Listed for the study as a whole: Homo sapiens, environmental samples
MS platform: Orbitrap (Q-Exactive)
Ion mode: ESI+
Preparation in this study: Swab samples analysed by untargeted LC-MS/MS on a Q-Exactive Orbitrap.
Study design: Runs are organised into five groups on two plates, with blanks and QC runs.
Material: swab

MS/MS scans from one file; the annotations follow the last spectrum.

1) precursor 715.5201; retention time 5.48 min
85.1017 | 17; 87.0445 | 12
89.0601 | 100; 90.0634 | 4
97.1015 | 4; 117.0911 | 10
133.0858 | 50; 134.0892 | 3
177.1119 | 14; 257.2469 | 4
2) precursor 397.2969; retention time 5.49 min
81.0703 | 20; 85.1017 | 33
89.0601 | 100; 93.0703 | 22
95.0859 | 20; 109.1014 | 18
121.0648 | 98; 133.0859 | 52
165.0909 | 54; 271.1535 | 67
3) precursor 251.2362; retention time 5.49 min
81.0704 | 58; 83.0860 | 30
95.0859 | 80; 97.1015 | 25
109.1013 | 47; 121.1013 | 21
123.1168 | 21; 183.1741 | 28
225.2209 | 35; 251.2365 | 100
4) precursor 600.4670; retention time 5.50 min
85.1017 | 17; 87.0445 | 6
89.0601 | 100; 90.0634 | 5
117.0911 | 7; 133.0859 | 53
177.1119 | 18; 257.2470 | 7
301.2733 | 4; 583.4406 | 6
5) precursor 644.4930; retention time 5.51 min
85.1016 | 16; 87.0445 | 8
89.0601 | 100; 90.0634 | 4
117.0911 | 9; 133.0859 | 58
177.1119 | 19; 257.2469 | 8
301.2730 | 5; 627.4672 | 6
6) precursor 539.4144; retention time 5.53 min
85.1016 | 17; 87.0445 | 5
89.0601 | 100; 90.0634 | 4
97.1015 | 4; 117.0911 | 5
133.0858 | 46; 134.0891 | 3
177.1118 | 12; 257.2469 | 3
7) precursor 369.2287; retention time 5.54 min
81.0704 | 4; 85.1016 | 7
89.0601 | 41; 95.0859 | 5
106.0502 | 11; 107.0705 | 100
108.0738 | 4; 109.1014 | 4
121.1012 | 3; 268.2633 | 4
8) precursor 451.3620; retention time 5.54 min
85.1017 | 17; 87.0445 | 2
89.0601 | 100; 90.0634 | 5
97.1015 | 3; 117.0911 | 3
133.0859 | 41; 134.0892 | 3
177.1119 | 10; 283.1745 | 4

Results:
1 (715.5201): Ion formula C36H75O13+; adduct and structure open. Likely class: Organooxygen compounds. Estimated probability 0.98.
Peak formulas, by exact mass: 177.1119 = C8H17O4+; 133.0858 = C6H13O3+; 117.0911 = C6H13O2+; 89.0601 = C4H9O2+; 87.0445 = C4H7O2+; 85.1017 = C6H13+
2 (397.2969): Likely formula C23H40O5 ([M+H]+, ion C23H41O5+).
Structure candidates for C23H40O5 [M+H]+, most likely first: nonoxynol 4, CCCCCCCCCc1ccc(OCCOCCOCCOCCO)cc1, p=0.29; CCCCCCC(C)(C)c1ccc(OCCOCCOCCOCCO)cc1, p=0.12; something else, p=0.59
Peak formulas, by exact mass: 271.1535 = C14H23O5+; 165.0909 = C10H13O2+; 121.0648 = C8H9O+; 109.1014 = C8H13+; 95.0859 = C7H11+; 93.0703 = C7H9+; 85.1017 = C6H13+; 81.0703 = C6H9+
3 (251.2362): Ion formula C17H31O+; adduct and structure open. Estimated probability 0.99.
Peak formulas, by exact mass: 251.2365 = C17H31O+ precursor; 225.2209 = C15H29O+ (loss of C2H2); 183.1741 = C12H23O+ (loss of C5H8); 123.1168 = C9H15+; 121.1013 = C9H13+; 109.1013 = C8H13+; 97.1015 = C7H13+; 95.0859 = C7H11+; 83.0860 = C6H11+; 81.0704 = C6H9+
4 (600.4670): Likely formula C30H62O10 ([M+NH4]+, ion C30H66NO10+). Likely class: Organooxygen compounds. Estimated probability 0.97.
Structure candidates for C30H62O10 [M+NH4]+, most likely first: CCCCCCCCCCOCC(C)OCC(C)OCCOCCOCCOCCOCCOCCOCCO, p=0.51; Polidocanol, CCCCCCCCCCCCOCCOCCOCCOCCOCCOCCOCCOCCOCCO, p=0.03; something else, p=0.46
Peak formulas, by exact mass: 583.4406 = C30H63O10+ (loss of NH3); 301.2733 = C18H37O3+; 257.2470 = C16H33O2+; 177.1119 = C8H17O4+; 133.0859 = C6H13O3+; 117.0911 = C6H13O2+; 89.0601 = C4H9O2+; 87.0445 = C4H7O2+; 85.1017 = C6H13+
5 (644.4930): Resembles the [M+NH4]+ spectrum of Polidocanol (CCCCCCCCCCCCOCCOCCOCCOCCOCCOCCOCCOCCOCCO, m/z 600.4681); the precursor differs by +C2H4O. Formula C32H66O11, [M+NH4]+. The formula is firmer than the structure.
Peak formulas, by exact mass: 627.4672 = C32H67O11+ (loss of NH3); 301.2730 = C18H37O3+; 257.2469 = C16H33O2+; 177.1119 = C8H17O4+; 133.0859 = C6H13O3+; 117.0911 = C6H13O2+; 89.0601 = C4H9O2+; 87.0445 = C4H7O2+; 85.1016 = C6H13+
6 (539.4144): Ion formula C28H59O9+; adduct and structure open.
Peak formulas, by exact mass: 177.1118 = C8H17O4+; 133.0858 = C6H13O3+; 117.0911 = C6H13O2+; 89.0601 = C4H9O2+; 87.0445 = C4H7O2+; 85.1016 = C6H13+
7 (369.2287): Ion formula C17H37O6S+; adduct and structure open. May be an in-source fragment.
Peak formulas, by exact mass: 107.0705 = C4H11O3+; 95.0859 = C7H11+; 89.0601 = C4H9O2+; 85.1016 = C6H13+; 81.0704 = C6H9+
8 (451.3620): Ion formula C24H51O7+; adduct and structure open. Likely class: Organooxygen compounds. Estimated probability 1.00.
Peak formulas, by exact mass: 85.1017 = C6H13+
